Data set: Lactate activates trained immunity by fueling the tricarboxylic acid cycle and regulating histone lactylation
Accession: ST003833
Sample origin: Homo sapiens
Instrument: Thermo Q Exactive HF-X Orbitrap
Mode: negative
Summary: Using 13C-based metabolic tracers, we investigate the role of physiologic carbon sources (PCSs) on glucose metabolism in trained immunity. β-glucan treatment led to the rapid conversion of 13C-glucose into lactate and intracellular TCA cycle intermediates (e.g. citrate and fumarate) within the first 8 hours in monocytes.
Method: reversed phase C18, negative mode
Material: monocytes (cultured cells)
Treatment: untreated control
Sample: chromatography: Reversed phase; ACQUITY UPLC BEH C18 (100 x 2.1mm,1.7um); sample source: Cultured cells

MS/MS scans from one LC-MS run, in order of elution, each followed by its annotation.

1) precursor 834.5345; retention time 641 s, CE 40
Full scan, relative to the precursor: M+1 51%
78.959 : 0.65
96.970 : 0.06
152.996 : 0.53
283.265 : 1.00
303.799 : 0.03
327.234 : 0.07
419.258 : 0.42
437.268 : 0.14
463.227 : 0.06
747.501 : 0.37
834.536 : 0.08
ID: phosphatidylserine; PS 18:0_22:6; C46H78NO10P; [M-H]-.

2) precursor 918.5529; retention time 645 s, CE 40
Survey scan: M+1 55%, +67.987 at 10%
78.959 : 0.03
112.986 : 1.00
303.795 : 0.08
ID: Ion formula C48H82NNaO12P-; adduct and structure open. This ion alone may not settle the call. Estimated probability 0.97.

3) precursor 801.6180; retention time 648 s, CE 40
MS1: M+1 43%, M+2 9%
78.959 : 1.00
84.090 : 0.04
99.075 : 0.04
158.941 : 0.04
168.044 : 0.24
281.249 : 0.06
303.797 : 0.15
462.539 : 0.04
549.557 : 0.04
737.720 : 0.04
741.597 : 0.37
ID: SM 38:2;O2, C43H85N2O6P, [M+HCOO]-; sphingomyelin by its class-specific fragments. Only the total of carbons and double bonds is known.

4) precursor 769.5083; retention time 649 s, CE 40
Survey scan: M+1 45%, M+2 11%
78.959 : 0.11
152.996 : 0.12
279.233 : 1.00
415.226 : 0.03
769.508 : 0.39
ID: [M-H]- of PG 18:2_18:2, C42H75O10P (rule-based lipid annotation).

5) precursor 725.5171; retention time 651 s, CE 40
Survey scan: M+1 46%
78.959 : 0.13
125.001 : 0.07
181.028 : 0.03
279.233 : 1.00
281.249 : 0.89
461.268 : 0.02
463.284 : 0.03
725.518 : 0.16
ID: Ion C41H74O8P-, likely [M-H]- of C41H75O8P; structure open. Estimated probability 0.90.
Chance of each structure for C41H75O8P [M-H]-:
  CCCCCC=CCC=CCCCCCCCC(=O)OCC(COP(=O)(O)OCC)OC(=O)CCCCCCCC=CCCCCCCCC (in silico) 0.09
  other 0.91

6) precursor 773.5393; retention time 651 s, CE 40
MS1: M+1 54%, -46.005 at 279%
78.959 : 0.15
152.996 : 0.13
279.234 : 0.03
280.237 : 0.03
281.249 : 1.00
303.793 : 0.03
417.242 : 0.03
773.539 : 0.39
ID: Level 3: PG 18:1_18:1 | C42H79O10P | [M-H]-.

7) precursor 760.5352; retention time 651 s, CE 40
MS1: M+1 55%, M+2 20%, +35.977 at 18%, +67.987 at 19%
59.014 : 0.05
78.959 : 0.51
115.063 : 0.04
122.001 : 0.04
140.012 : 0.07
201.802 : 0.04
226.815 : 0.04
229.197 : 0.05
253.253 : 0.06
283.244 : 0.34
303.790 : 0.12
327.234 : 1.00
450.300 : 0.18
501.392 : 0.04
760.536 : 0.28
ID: Ion C44H75NO7P-, likely [M-H]- of C44H76NO7P; structure open. Estimated probability 0.98.

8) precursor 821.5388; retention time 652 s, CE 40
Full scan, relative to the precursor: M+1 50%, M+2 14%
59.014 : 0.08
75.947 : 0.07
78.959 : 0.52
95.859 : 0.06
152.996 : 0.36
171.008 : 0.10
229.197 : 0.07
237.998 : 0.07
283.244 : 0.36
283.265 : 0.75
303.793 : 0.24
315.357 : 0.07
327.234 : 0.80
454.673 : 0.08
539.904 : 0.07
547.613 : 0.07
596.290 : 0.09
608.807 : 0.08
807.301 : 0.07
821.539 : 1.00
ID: phosphatidylglycerol (or its isomer BMP); PG 18:0_22:6; C46H79O10P; [M-H]-.

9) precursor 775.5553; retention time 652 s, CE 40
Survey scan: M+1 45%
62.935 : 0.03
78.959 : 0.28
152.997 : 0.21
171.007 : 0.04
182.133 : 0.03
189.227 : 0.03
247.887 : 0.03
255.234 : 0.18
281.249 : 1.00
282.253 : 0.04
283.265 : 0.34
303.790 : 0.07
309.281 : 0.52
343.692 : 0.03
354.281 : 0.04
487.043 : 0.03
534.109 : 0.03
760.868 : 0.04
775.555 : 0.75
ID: PG 36:1, C42H81O10P, [M-H]-; phosphatidylglycerol (or its isomer BMP) by its class-specific fragments.

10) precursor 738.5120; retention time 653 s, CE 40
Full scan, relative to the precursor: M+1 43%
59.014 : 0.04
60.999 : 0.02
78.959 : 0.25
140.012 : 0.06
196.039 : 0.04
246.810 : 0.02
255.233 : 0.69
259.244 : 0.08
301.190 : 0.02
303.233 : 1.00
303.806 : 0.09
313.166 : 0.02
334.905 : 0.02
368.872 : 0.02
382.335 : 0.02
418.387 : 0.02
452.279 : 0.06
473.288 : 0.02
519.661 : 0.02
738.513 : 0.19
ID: phosphatidylethanolamine; PE 16:0_20:4; C41H74NO8P; [M-H]-.

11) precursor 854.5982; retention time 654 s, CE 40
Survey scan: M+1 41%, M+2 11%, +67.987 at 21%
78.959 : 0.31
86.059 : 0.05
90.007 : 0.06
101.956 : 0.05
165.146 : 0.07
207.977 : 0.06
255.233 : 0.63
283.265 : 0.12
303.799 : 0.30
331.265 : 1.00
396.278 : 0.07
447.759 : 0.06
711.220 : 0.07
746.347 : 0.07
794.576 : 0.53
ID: [M+HCOO]- of PC 16:0_22:4, C46H84NO8P (rule-based lipid annotation).

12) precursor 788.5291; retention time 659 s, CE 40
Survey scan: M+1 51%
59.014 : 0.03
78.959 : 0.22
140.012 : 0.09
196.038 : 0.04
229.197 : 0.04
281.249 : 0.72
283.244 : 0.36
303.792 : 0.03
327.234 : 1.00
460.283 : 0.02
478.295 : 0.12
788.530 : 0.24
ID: Fragments are those of a phosphatidylethanolamine. Mass fits PE 18:1_22:6, C45H76NO8P, as [M-H]-. Chain lengths come from the fragments; sn-positions and double-bond positions are open.

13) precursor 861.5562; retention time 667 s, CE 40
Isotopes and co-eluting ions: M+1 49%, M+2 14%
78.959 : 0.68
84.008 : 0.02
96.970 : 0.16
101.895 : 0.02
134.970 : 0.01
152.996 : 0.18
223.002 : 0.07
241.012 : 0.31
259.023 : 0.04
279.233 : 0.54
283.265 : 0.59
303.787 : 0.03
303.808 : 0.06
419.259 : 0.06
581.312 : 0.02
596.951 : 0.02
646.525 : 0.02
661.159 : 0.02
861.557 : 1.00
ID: PI 18:0_18:2, C45H83O13P, [M-H]-; phosphatidylinositol by its class-specific fragments.

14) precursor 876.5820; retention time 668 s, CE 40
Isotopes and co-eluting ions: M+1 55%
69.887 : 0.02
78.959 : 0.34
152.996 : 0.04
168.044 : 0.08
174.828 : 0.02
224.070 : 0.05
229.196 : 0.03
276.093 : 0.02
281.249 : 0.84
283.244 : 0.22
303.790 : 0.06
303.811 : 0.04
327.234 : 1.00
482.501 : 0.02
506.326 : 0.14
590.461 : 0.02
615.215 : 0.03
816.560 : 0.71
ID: phosphatidylcholine; PC 18:1_22:6; C48H82NO8P; [M+HCOO]-.

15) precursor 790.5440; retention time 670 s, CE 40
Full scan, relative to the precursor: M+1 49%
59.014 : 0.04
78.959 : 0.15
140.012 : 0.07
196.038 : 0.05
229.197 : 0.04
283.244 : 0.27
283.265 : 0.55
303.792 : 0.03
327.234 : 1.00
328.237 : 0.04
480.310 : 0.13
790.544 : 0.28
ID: Lipid: PE 18:0_22:6 (C45H78NO8P, [M-H]-). Chain lengths come from the fragments; sn-positions and double-bond positions are open.

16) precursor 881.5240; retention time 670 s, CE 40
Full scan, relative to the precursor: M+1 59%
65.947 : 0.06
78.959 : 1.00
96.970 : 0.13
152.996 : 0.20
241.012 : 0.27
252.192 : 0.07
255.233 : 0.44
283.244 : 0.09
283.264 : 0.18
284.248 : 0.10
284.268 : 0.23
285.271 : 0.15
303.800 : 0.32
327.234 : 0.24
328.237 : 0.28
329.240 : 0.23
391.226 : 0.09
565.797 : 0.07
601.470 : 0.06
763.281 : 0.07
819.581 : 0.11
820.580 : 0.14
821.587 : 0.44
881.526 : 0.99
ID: Fragments are those of a phosphatidylinositol. Mass fits PI 16:0_22:6, C47H79O13P, as [M-H]-. Chain lengths come from the fragments; sn-positions and double-bond positions are open.

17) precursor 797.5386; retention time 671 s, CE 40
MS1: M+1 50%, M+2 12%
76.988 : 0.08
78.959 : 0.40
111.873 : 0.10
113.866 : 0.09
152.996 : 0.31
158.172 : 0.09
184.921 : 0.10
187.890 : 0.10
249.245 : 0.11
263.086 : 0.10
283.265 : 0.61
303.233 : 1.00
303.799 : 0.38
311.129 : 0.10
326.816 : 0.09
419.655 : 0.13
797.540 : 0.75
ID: Fragments are those of a phosphatidylglycerol (or its isomer BMP). Mass fits PG 18:0_20:4, C44H79O10P, as [M-H]-.

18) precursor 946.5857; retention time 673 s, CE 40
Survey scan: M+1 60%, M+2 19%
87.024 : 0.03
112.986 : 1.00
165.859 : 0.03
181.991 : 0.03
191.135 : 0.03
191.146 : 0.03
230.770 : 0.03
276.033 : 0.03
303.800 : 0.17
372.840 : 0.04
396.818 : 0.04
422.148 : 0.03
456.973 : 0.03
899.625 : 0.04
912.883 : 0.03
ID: Ion formula C50H86NNaO12P-; adduct and structure open. This ion alone may not settle the call. Estimated probability 0.98.

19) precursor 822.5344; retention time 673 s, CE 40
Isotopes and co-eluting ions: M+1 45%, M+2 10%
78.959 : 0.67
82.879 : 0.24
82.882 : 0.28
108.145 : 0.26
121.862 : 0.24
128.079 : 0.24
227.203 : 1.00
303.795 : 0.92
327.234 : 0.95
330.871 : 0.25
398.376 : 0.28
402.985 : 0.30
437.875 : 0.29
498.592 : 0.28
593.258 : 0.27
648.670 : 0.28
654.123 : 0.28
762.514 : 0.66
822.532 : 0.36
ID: [M+HCOO]- of PC 14:0_22:6, C44H76NO8P (rule-based lipid annotation).

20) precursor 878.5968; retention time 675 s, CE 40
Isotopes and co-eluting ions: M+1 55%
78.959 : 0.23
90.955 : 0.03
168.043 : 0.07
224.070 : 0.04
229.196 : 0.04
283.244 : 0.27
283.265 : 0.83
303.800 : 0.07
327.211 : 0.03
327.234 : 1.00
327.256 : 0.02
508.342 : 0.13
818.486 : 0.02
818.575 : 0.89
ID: phosphatidylcholine; PC 18:0_22:6; C48H84NO8P; [M+HCOO]-.

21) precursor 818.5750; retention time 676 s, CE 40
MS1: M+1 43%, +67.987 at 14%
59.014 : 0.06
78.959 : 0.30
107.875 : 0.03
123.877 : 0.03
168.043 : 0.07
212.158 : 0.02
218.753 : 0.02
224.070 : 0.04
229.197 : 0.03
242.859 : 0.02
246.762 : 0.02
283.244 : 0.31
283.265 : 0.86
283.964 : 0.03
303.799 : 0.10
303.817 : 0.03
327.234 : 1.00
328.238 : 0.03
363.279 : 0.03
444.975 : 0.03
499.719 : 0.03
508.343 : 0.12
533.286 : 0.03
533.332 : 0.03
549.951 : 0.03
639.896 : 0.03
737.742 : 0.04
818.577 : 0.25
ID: Ion C47H81NO8P-, likely [M-H]- of C47H82NO8P; structure open. Estimated probability 0.97.
Chance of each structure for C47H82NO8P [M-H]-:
  CCC=CCC=CCC=CCC=CCC=CCC=CCCC(=O)OC(COC(=O)CCCCCCCCCCCCCCCCC)COP(=O)(O)OCCN(C)C 0.30
  CCC=CCC=CCC=CCC=CCC=CCC=CCCC(=O)OCC(COP(=O)(O)OCCN(C)C)OC(=O)CCCCCCCCCCCCCCCCC 0.18
  other 0.52

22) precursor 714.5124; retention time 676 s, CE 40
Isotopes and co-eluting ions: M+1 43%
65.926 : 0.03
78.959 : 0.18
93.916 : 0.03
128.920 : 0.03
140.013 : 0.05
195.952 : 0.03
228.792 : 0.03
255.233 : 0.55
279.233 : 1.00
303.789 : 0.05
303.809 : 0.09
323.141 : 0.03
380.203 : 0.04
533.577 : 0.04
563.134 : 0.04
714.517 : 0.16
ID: [M-H]- of PE 16:0_18:2, C39H74NO8P (rule-based lipid annotation). Chain lengths come from the fragments; sn-positions and double-bond positions are open.
